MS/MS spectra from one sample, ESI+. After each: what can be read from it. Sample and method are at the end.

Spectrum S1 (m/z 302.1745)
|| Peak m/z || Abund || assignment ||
|| 81.070 || 2 ||  ||
|| 98.024 || 40 || C4H4NO2+ ||
|| 100.039 || 2 ||  ||
|| 119.086 || 3 ||  ||
|| 135.117 || 3 ||  ||
|| 144.065 || 3 ||  ||
|| 159.117 || 6 ||  ||
|| 161.132 || 4 ||  ||
|| 199.112 || 3 ||  ||
|| 227.107 || 13 || C15H15O2+ ||
|| 240.232 || 3 ||  ||
|| 241.123 || 2 ||  ||
|| 254.154 || 2 ||  ||
|| 256.134 || 2 ||  ||
|| 256.169 || 2 ||  ||
|| 258.149 || 94 || C16H20NO2+ ||
|| 259.152 || 16 ||  ||
|| 284.164 || 7 || C18H22NO2+ ||
|| 286.144 || 2 ||  ||
|| 286.180 || 3 ||  ||
|| 300.160 || 3 ||  ||
|| 302.175 || 100 || C18H24NO3+ (precursor) ||
C18H24NO3+; most likely C18H23NO3 as [M+H]+. No structure assigned. (p = 0.82). tR 7.1 min.

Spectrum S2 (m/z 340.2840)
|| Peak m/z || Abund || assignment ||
|| 57.070 || 6 || C4H9+ ||
|| 60.045 || 56 || C2H6NO+ ||
|| 69.070 || 14 || C5H9+ ||
|| 81.070 || 9 || C6H9+ ||
|| 83.086 || 18 || C6H11+ ||
|| 95.086 || 11 || C7H11+ ||
|| 97.101 || 19 || C7H13+ ||
|| 109.101 || 7 || C8H13+ ||
|| 111.117 || 9 || C8H15+ ||
|| 123.117 || 5 || C9H15+ ||
|| 133.101 || 6 || C10H13+ ||
|| 142.159 || 11 || C9H20N+ ||
|| 147.117 || 5 || C11H15+ ||
|| 161.132 || 5 ||  ||
|| 172.133 || 5 || C9H18NO2+ ||
|| 245.227 || 8 || C18H29+ ||
|| 263.237 || 15 || C18H31O+ ||
|| 280.263 || 13 || C18H34NO+ ||
|| 298.274 || 42 || C18H36NO2+ ||
|| 299.278 || 7 ||  ||
|| 322.274 || 8 || C20H36NO2+ ||
|| 340.285 || 100 || C20H38NO3+ (precursor) ||
C20H38NO3+; most likely C20H37NO3 as [M+H]+. No structure assigned. Class: Fatty Acyls. (p = 0.80). tR 7.1 min.

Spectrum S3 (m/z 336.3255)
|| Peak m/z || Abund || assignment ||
|| 57.070 || 32 || C4H9+ ||
|| 67.054 || 37 || C5H7+ ||
|| 69.070 || 68 || C5H9+ ||
|| 71.086 || 24 || C5H11+ ||
|| 81.070 || 96 || C6H9+ ||
|| 83.086 || 72 || C6H11+ ||
|| 95.086 || 100 || C7H11+ ||
|| 97.101 || 64 || C7H13+ ||
|| 109.101 || 69 || C8H13+ ||
|| 111.117 || 27 || C8H15+ ||
|| 114.092 || 18 || C6H12NO+ ||
|| 119.085 || 17 || C9H11+ ||
|| 121.101 || 28 || C9H13+ ||
|| 123.117 || 44 || C9H15+ ||
|| 133.101 || 27 || C10H13+ ||
|| 135.117 || 31 || C10H15+ ||
|| 137.133 || 20 || C10H17+ ||
|| 147.117 || 24 || C11H15+ ||
|| 149.132 || 20 || C11H17+ ||
|| 161.133 || 20 ||  ||
|| 301.289 || 30 || C22H37+ ||
|| 319.300 || 40 || C22H39O+ ||
C22H42NO+; most likely C22H41NO as [M+H]+. No structure assigned. (p = 0.93). tR 7.2 min.

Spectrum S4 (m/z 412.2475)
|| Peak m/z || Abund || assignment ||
|| 81.070 || 24 || C6H9+ ||
|| 95.086 || 20 || C7H11+ ||
|| 105.070 || 28 || C8H9+ ||
|| 107.086 || 34 || C8H11+ ||
|| 145.101 || 23 || C11H13+ ||
|| 161.132 || 30 ||  ||
|| 164.071 || 90 || C9H10NO2+ ||
|| 168.065 || 26 || C8H10NO3+ ||
|| 177.164 || 31 || C13H21+ ||
|| 178.086 || 29 || C10H12NO2+ ||
|| 200.056 || 27 ||  ||
|| 201.164 || 68 || C15H21+ ||
|| 208.097 || 70 || C11H14NO3+ ||
|| 231.210 || 30 || C17H27+ ||
|| 312.231 || 26 ||  ||
|| 350.217 || 24 ||  ||
|| 350.247 || 28 || C24H32NO+ ||
|| 368.221 || 20 ||  ||
|| 368.260 || 100 || C24H34NO2+ ||
|| 369.263 || 28 ||  ||
|| 394.237 || 26 || C25H32NO3+ ||
|| 412.248 || 24 || C25H34NO4+ (precursor) ||
C25H34NO4+; most likely C25H33NO4 as [M+H]+. No structure assigned. (p = 0.80). tR 7.2 min.

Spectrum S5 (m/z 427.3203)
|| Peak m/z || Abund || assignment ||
|| 57.070 || 24 || C4H9+ ||
|| 69.070 || 100 || C5H9+ ||
|| 81.070 || 28 || C6H9+ ||
|| 83.086 || 42 || C6H11+ ||
|| 93.070 || 12 || C7H9+ ||
|| 95.086 || 22 || C7H11+ ||
|| 105.070 || 15 || C8H9+ ||
|| 107.086 || 18 || C8H11+ ||
|| 109.101 || 15 || C8H13+ ||
|| 121.101 || 14 || C9H13+ ||
|| 125.133 || 13 || C9H17+ ||
|| 145.101 || 12 || C11H13+ ||
|| 147.117 || 13 || C11H15+ ||
|| 152.034 || 12 ||  ||
|| 159.117 || 17 ||  ||
|| 161.133 || 14 ||  ||
|| 165.091 || 12 || C10H13O2+ ||
|| 173.133 || 18 || C13H17+ ||
|| 178.086 || 13 ||  ||
|| 200.055 || 12 ||  ||
|| 382.162 || 37 ||  ||
|| 427.321 || 20 || C28H43O3+ (precursor) ||
Ion formula C28H43O3+; adduct and structure open. (p = 0.99). tR 7.2 min.

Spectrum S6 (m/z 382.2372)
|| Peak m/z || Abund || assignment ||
|| 81.070 || 24 || C6H9+ ||
|| 89.060 || 20 ||  ||
|| 95.086 || 10 || C7H11+ ||
|| 98.024 || 18 || C4H4NO2+ ||
|| 145.101 || 11 || C11H13+ ||
|| 199.148 || 18 || C15H19+ ||
|| 239.179 || 38 || C18H23+ ||
|| 240.186 || 15 ||  ||
|| 241.195 || 10 || C18H25+ ||
|| 258.149 || 14 || C16H20NO2+ ||
|| 270.149 || 20 || C17H20NO2+ ||
|| 279.174 || 12 || C20H23O+ ||
|| 281.190 || 16 || C20H25O+ ||
|| 282.149 || 10 || C18H20NO2+ ||
|| 288.159 || 11 || C17H22NO3+ ||
|| 296.165 || 24 || C19H22NO2+ ||
|| 302.175 || 27 || C18H24NO3+ ||
|| 307.169 || 14 || C21H23O2+ ||
|| 314.175 || 50 || C19H24NO3+ ||
|| 338.211 || 42 || C22H28NO2+ ||
|| 340.191 || 21 || C21H26NO3+ ||
|| 382.238 || 100 || C24H32NO3+ (precursor) ||
Ion formula C24H32NO3+; adduct and structure open. (p = 1.00). tR 7.2 min.
Ranked candidates for C24H33NO4 [M+H-H2O]+: Altersetin, CC=CC=CC1C=CC2CC(C)CCC2C1(C)C(O)=C1C(=O)NC(C(C)O)C1=O (30%); none of these (70%)

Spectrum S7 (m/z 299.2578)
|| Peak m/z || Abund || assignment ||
|| 57.070 || 57 || C4H9+ ||
|| 67.054 || 25 || C5H7+ ||
|| 69.070 || 84 || C5H9+ ||
|| 71.086 || 53 || C5H11+ ||
|| 81.070 || 70 || C6H9+ ||
|| 83.086 || 100 || C6H11+ ||
|| 85.101 || 28 || C6H13+ ||
|| 95.086 || 77 || C7H11+ ||
|| 97.101 || 99 || C7H13+ ||
|| 107.085 || 22 || C8H11+ ||
|| 109.101 || 49 || C8H13+ ||
|| 111.117 || 46 || C8H15+ ||
|| 121.101 || 26 || C9H13+ ||
|| 123.117 || 32 || C9H15+ ||
|| 133.101 || 26 || C10H13+ ||
|| 135.117 || 22 || C10H15+ ||
|| 141.127 || 26 || C9H17O+ ||
|| 147.117 || 32 || C11H15+ ||
|| 155.143 || 38 || C10H19O+ ||
|| 161.133 || 28 ||  ||
|| 175.148 || 19 ||  ||
|| 245.227 || 47 || C18H29+ ||
Ion formula C18H35O3+; adduct and structure open. (p = 1.00). tR 7.2 min.

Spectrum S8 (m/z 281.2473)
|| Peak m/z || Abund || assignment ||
|| 55.055 || 23 || C4H7+ ||
|| 57.070 || 47 || C4H9+ ||
|| 67.054 || 39 || C5H7+ ||
|| 69.070 || 93 || C5H9+ ||
|| 71.086 || 37 || C5H11+ ||
|| 81.070 || 91 || C6H9+ ||
|| 83.086 || 100 || C6H11+ ||
|| 85.101 || 22 || C6H13+ ||
|| 95.086 || 98 || C7H11+ ||
|| 97.101 || 88 || C7H13+ ||
|| 107.086 || 26 || C8H11+ ||
|| 109.101 || 63 || C8H13+ ||
|| 111.117 || 46 || C8H15+ ||
|| 121.101 || 33 || C9H13+ ||
|| 123.117 || 32 || C9H15+ ||
|| 133.101 || 39 || C10H13+ ||
|| 135.117 || 25 || C10H15+ ||
|| 147.117 || 28 || C11H15+ ||
|| 149.133 || 22 || C11H17+ ||
|| 161.133 || 28 ||  ||
|| 245.226 || 46 || C18H29+ ||
|| 263.237 || 32 || C18H31O+ ||
Ion formula C18H33O2+; adduct and structure open. Class: Fatty Acyls. (p = 1.00). tR 7.2 min.

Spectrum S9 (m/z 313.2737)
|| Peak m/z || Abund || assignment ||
|| 55.055 || 20 || C4H7+ ||
|| 57.070 || 30 || C4H9+ ||
|| 67.054 || 29 || C5H7+ ||
|| 69.070 || 99 || C5H9+ ||
|| 81.070 || 72 || C6H9+ ||
|| 83.086 || 95 || C6H11+ ||
|| 91.054 || 23 || C7H7+ ||
|| 93.070 || 21 || C7H9+ ||
|| 95.086 || 74 || C7H11+ ||
|| 97.101 || 100 || C7H13+ ||
|| 107.086 || 26 || C8H11+ ||
|| 109.101 || 51 || C8H13+ ||
|| 111.117 || 38 || C8H15+ ||
|| 121.101 || 44 || C9H13+ ||
|| 123.117 || 31 || C9H15+ ||
|| 133.101 || 25 || C10H13+ ||
|| 135.117 || 38 || C10H15+ ||
|| 147.117 || 24 || C11H15+ ||
|| 149.133 || 35 || C11H17+ ||
|| 163.148 || 26 || C12H19+ ||
|| 245.226 || 25 || C18H29+ ||
|| 263.237 || 24 || C18H31O+ ||
Ion formula C19H37O3+; adduct and structure open. Class: Fatty Acyls. (p = 1.00). tR 7.2 min.

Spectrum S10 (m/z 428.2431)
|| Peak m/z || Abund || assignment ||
|| 69.070 || 59 || C5H9+ ||
|| 81.070 || 39 || C6H9+ ||
|| 83.086 || 26 || C6H11+ ||
|| 95.086 || 29 || C7H11+ ||
|| 105.070 || 31 || C8H9+ ||
|| 107.085 || 26 || C8H11+ ||
|| 109.101 || 26 || C8H13+ ||
|| 121.102 || 24 || C9H13+ ||
|| 145.102 || 29 || C11H13+ ||
|| 152.034 || 43 || C7H6NO3+ ||
|| 159.117 || 68 ||  ||
|| 161.132 || 27 ||  ||
|| 173.133 || 42 || C13H17+ ||
|| 178.086 || 100 || C10H12NO2+ ||
|| 180.066 || 24 || C9H10NO3+ ||
|| 199.148 || 31 || C15H19+ ||
|| 200.055 || 35 || C8H10NO5+ ||
|| 201.164 || 54 || C15H21+ ||
|| 206.082 || 29 || C11H12NO3+ ||
|| 224.091 || 37 || C11H14NO4+ ||
|| 227.179 || 25 || C17H23+ ||
|| 229.195 || 34 || C17H25+ ||
C25H34NO5+; most likely C25H33NO5 as [M+H]+. No structure assigned. (p = 0.76). tR 7.3 min.
Ranked candidates for C25H33NO5 [M+H]+: Pyrenosetin C, CC(=O)C=CC1C2C(C)=CC3CC(C)CCC3C2(C)C(=O)C12C(=O)C(CO)N(C)C2=O (6%); Neopestalotin B, CC=CC1C(C)=CC2CC(COC(C)=O)CCC2C1(C)C(=O)C1=C(O)C(=CC)NC1=O (4%); CC=CC=CC1C=CC2CC(C)CCC2C1(C)C(O)=C1C(=O)NC(CCC(=O)O)C1=O (in silico) (3%); none of these (87%)

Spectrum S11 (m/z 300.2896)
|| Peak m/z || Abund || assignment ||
|| 57.070 || 5 || C4H9+ ||
|| 62.060 || 100 || C2H8NO+ ||
|| 69.070 || 2 || C5H9+ ||
|| 71.086 || 5 || C5H11+ ||
|| 81.070 || 4 || C6H9+ ||
|| 83.086 || 3 || C6H11+ ||
|| 85.101 || 4 || C6H13+ ||
|| 95.086 || 5 || C7H11+ ||
|| 97.101 || 2 || C7H13+ ||
|| 98.024 || 3 ||  ||
|| 109.101 || 4 || C8H13+ ||
|| 123.117 || 2 || C9H15+ ||
|| 240.231 || 3 ||  ||
|| 258.149 || 11 ||  ||
|| 282.280 || 4 || C18H36NO+ ||
|| 283.262 || 10 || C18H35O2+ ||
|| 300.289 || 3 || C18H38NO2+ (precursor) ||
Palmitoylethanolamide, C18H37NO2, [M+H]+, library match (level 2). SMILES CCCCCCCCCCCCCCCC(=O)NCCO Shorthand NAE 16:0. Chain, branch and double-bond positions are not determined. Compound class: Organic acids and derivatives > Carboximidic acids and derivatives. tR 7.3 min.

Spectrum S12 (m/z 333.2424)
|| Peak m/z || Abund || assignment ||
|| 57.070 || 27 || C4H9+ ||
|| 69.070 || 99 || C5H9+ ||
|| 81.070 || 24 || C6H9+ ||
|| 83.086 || 38 || C6H11+ ||
|| 93.070 || 18 || C7H9+ ||
|| 95.086 || 34 || C7H11+ ||
|| 107.086 || 24 || C8H11+ ||
|| 109.101 || 18 || C8H13+ ||
|| 121.101 || 20 || C9H13+ ||
|| 123.117 || 14 || C9H15+ ||
|| 125.133 || 19 || C9H17+ ||
|| 135.117 || 17 || C10H15+ ||
|| 147.117 || 23 || C11H15+ ||
|| 149.133 || 100 || C11H17+ ||
|| 152.034 || 27 ||  ||
|| 163.148 || 77 || C12H19+ ||
|| 170.045 || 14 ||  ||
|| 188.055 || 64 ||  ||
|| 191.107 || 22 || C12H15O2+ ||
|| 219.211 || 16 || C16H27+ ||
|| 245.154 || 14 || C16H21O2+ ||
|| 304.191 || 30 ||  ||
Ion formula C21H33O3+; adduct and structure open. (p = 1.00). tR 7.4 min.

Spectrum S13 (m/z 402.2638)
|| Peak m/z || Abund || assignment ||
|| 67.054 || 11 ||  ||
|| 81.070 || 9 || C6H9+ ||
|| 83.086 || 14 || C6H11+ ||
|| 84.045 || 6 || C4H6NO+ ||
|| 95.086 || 8 || C7H11+ ||
|| 105.070 || 11 || C8H9+ ||
|| 107.086 || 6 || C8H11+ ||
|| 109.101 || 11 || C8H13+ ||
|| 133.101 || 9 || C10H13+ ||
|| 147.117 || 22 || C11H15+ ||
|| 149.133 || 6 || C11H17+ ||
|| 152.034 || 11 || C7H6NO3+ ||
|| 156.065 || 6 || C7H10NO3+ ||
|| 161.132 || 10 ||  ||
|| 182.081 || 10 || C9H12NO3+ ||
|| 188.055 || 14 ||  ||
|| 198.113 || 8 || C10H16NO3+ ||
|| 201.164 || 7 || C15H21+ ||
|| 203.180 || 100 || C15H23+ ||
|| 204.183 || 14 ||  ||
|| 233.227 || 12 ||  ||
|| 384.254 || 10 || C24H34NO3+ ||
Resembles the [M+H]+ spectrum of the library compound (CC=CC=CC1C=CC2CC(C)CCC2C1(C)C(=O)c1c(O)[nH]c(C(C)O)c1O, m/z 400.2482); the precursor differs by +H2. (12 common, 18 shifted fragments) Ion C24H36NO4+, neutral C24H35NO4. The scaffold is a hypothesis. tR 7.4 min.

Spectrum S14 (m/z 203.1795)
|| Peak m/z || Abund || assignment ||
|| 55.055 || 6 || C4H7+ ||
|| 67.054 || 5 || C5H7+ ||
|| 81.070 || 16 || C6H9+ ||
|| 83.086 || 14 || C6H11+ ||
|| 91.054 || 12 || C7H7+ ||
|| 93.070 || 8 || C7H9+ ||
|| 95.086 || 14 || C7H11+ ||
|| 105.070 || 19 || C8H9+ ||
|| 107.086 || 9 || C8H11+ ||
|| 109.101 || 11 || C8H13+ ||
|| 113.964 || 4 ||  ||
|| 119.086 || 10 || C9H11+ ||
|| 121.101 || 7 || C9H13+ ||
|| 133.101 || 19 || C10H13+ ||
|| 135.117 || 4 || C10H15+ ||
|| 145.101 || 7 || C11H13+ ||
|| 147.117 || 31 || C11H15+ ||
|| 149.023 || 5 ||  ||
|| 161.133 || 24 ||  ||
|| 175.148 || 4 || C13H19+ ||
|| 201.164 || 15 ||  ||
|| 203.180 || 100 || C15H23+ (precursor) ||
Ion formula C15H23+; adduct and structure open. (p = 1.00) Possibly an in-source product of S13. tR 7.4 min.

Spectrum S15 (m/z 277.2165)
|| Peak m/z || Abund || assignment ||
|| 67.054 || 69 || C5H7+ ||
|| 69.070 || 37 || C5H9+ ||
|| 71.086 || 33 || C5H11+ ||
|| 79.054 || 28 || C6H7+ ||
|| 81.070 || 94 || C6H9+ ||
|| 83.086 || 25 || C6H11+ ||
|| 93.070 || 69 || C7H9+ ||
|| 95.086 || 100 || C7H11+ ||
|| 99.081 || 28 || C6H11O+ ||
|| 105.070 || 25 || C8H9+ ||
|| 107.086 || 54 || C8H11+ ||
|| 109.101 || 46 || C8H13+ ||
|| 121.101 || 51 || C9H13+ ||
|| 123.117 || 28 || C9H15+ ||
|| 133.101 || 25 || C10H13+ ||
|| 135.117 || 57 || C10H15+ ||
|| 147.117 || 33 || C11H15+ ||
|| 149.023 || 35 ||  ||
|| 149.133 || 43 || C11H17+ ||
|| 161.133 || 31 ||  ||
|| 163.148 || 22 || C12H19+ ||
|| 277.216 || 98 || C18H29O2+ (precursor) ||
Ion formula C18H29O2+; adduct and structure open. Class: Fatty Acyls. (p = 1.00). tR 7.5 min.

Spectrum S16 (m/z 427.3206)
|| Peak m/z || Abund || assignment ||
|| 57.070 || 19 || C4H9+ ||
|| 69.070 || 100 || C5H9+ ||
|| 81.070 || 11 || C6H9+ ||
|| 83.086 || 29 || C6H11+ ||
|| 95.086 || 15 || C7H11+ ||
|| 97.101 || 5 || C7H13+ ||
|| 107.086 || 9 || C8H11+ ||
|| 109.101 || 12 || C8H13+ ||
|| 121.101 || 8 || C9H13+ ||
|| 123.117 || 8 || C9H15+ ||
|| 125.133 || 11 ||  ||
|| 135.117 || 11 || C10H15+ ||
|| 145.101 || 6 || C11H13+ ||
|| 149.133 || 7 || C11H17+ ||
|| 161.133 || 6 ||  ||
|| 163.148 || 7 || C12H19+ ||
|| 177.164 || 5 || C13H21+ ||
|| 267.174 || 7 || C19H23O+ ||
|| 285.185 || 8 ||  ||
|| 391.299 || 6 || C28H39O+ ||
|| 409.309 || 9 ||  ||
|| 425.231 || 5 ||  ||
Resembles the [M+H]+ spectrum of Ergosterol peroxide (CC(C)C(C)C=CC(C)C1CCC2C1(C)CCC1C23C=CC2(CC(O)CCC12C)OO3, m/z 429.3363); the precursor differs by -H2. (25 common, 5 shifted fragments) So [M+H]+ of C28H42O3. The formula is firmer than the structure. tR 7.6 min.

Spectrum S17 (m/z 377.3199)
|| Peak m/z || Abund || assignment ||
|| 57.070 || 27 || C4H9+ ||
|| 69.070 || 100 || C5H9+ ||
|| 71.086 || 9 || C5H11+ ||
|| 81.070 || 14 || C6H9+ ||
|| 83.086 || 29 || C6H11+ ||
|| 85.101 || 5 || C6H13+ ||
|| 89.060 || 27 ||  ||
|| 95.086 || 6 || C7H11+ ||
|| 109.101 || 8 || C8H13+ ||
|| 125.133 || 10 || C9H17+ ||
|| 133.086 || 10 ||  ||
|| 157.101 || 18 || C12H13+ ||
|| 159.117 || 15 ||  ||
|| 171.117 || 5 || C13H15+ ||
|| 183.117 || 8 || C14H15+ ||
|| 199.149 || 5 || C15H19+ ||
|| 211.148 || 6 || C16H19+ ||
|| 251.179 || 15 || C19H23+ ||
|| 252.186 || 12 ||  ||
|| 253.194 || 11 || C19H25+ ||
|| 293.226 || 6 || C22H29+ ||
|| 377.320 || 46 || C28H41+ (precursor) ||
Ion formula C28H41+; adduct and structure open. Class: Steroids and steroid derivatives. (p = 1.00). tR 7.7 min.

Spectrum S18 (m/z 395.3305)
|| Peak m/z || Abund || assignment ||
|| 57.070 || 20 || C4H9+ ||
|| 67.054 || 3 ||  ||
|| 69.070 || 100 || C5H9+ ||
|| 70.073 || 6 ||  ||
|| 81.070 || 7 || C6H9+ ||
|| 83.086 || 31 || C6H11+ ||
|| 95.086 || 6 || C7H11+ ||
|| 109.101 || 7 || C8H13+ ||
|| 121.101 || 4 ||  ||
|| 125.133 || 12 || C9H17+ ||
|| 199.148 || 6 || C15H19+ ||
|| 211.148 || 8 || C16H19+ ||
|| 213.163 || 6 || C16H21+ ||
|| 225.164 || 3 ||  ||
|| 251.179 || 10 || C19H23+ ||
|| 253.195 || 6 || C19H25+ ||
|| 269.190 || 5 || C19H25O+ ||
|| 293.226 || 6 || C22H29+ ||
|| 307.241 || 3 ||  ||
|| 311.236 || 4 || C22H31O+ ||
|| 377.320 || 7 || C28H41+ ||
|| 395.328 || 10 || C28H43O+ (precursor) ||
Ion formula C28H43O+; adduct and structure open. Class: Steroids and steroid derivatives. (p = 1.00). tR 7.8 min.

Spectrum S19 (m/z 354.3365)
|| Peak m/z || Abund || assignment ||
|| 55.055 || 17 || C4H7+ ||
|| 57.070 || 48 || C4H9+ ||
|| 67.054 || 25 || C5H7+ ||
|| 69.070 || 76 || C5H9+ ||
|| 71.086 || 30 || C5H11+ ||
|| 81.070 || 63 || C6H9+ ||
|| 83.086 || 100 || C6H11+ ||
|| 85.101 || 23 || C6H13+ ||
|| 95.086 || 76 || C7H11+ ||
|| 97.101 || 96 || C7H13+ ||
|| 109.101 || 55 || C8H13+ ||
|| 111.117 || 52 || C8H15+ ||
|| 121.101 || 28 || C9H13+ ||
|| 123.117 || 30 || C9H15+ ||
|| 133.101 || 19 ||  ||
|| 135.117 || 26 || C10H15+ ||
|| 147.117 || 18 ||  ||
|| 149.133 || 19 || C11H17+ ||
|| 161.132 || 18 ||  ||
|| 301.289 || 19 ||  ||
|| 308.900 || 27 ||  ||
|| 319.299 || 26 || C22H39O+ ||
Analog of FA 22:1 amide; mass difference +15.9949, +O. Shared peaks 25, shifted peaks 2. So [M+H]+ of C22H43NO2. The formula is firmer than the structure. tR 7.8 min.

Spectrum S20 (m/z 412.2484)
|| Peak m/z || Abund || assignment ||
|| 69.070 || 62 || C5H9+ ||
|| 81.070 || 37 || C6H9+ ||
|| 83.086 || 31 || C6H11+ ||
|| 95.086 || 25 || C7H11+ ||
|| 105.070 || 27 || C8H9+ ||
|| 107.086 || 27 || C8H11+ ||
|| 121.101 || 21 || C9H13+ ||
|| 159.117 || 25 ||  ||
|| 161.132 || 24 ||  ||
|| 164.070 || 39 || C9H10NO2+ ||
|| 173.133 || 27 || C13H17+ ||
|| 200.055 || 24 ||  ||
|| 201.164 || 41 || C15H21+ ||
|| 208.097 || 36 || C11H14NO3+ ||
|| 231.211 || 26 || C17H27+ ||
|| 312.232 || 25 || C21H30NO+ ||
|| 350.214 || 22 ||  ||
|| 350.246 || 22 ||  ||
|| 368.259 || 100 || C24H34NO2+ ||
|| 369.263 || 31 ||  ||
|| 394.240 || 20 ||  ||
|| 412.246 || 20 || C25H34NO4+ (precursor) ||
C25H34NO4+; most likely C25H33NO4 as [M+H]+. No structure assigned. (p = 0.79). tR 7.9 min.

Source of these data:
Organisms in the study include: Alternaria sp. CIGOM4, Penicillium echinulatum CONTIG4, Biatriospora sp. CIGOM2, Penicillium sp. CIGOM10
MS platform: Q Exactive Plus
Material: fungal solid rice culture extract
Extract: methanol-chloroform 1:1, defatted with hexane
Data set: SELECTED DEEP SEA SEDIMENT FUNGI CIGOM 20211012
Keywords: marine fungi, deep-sea sediments, metabolomics
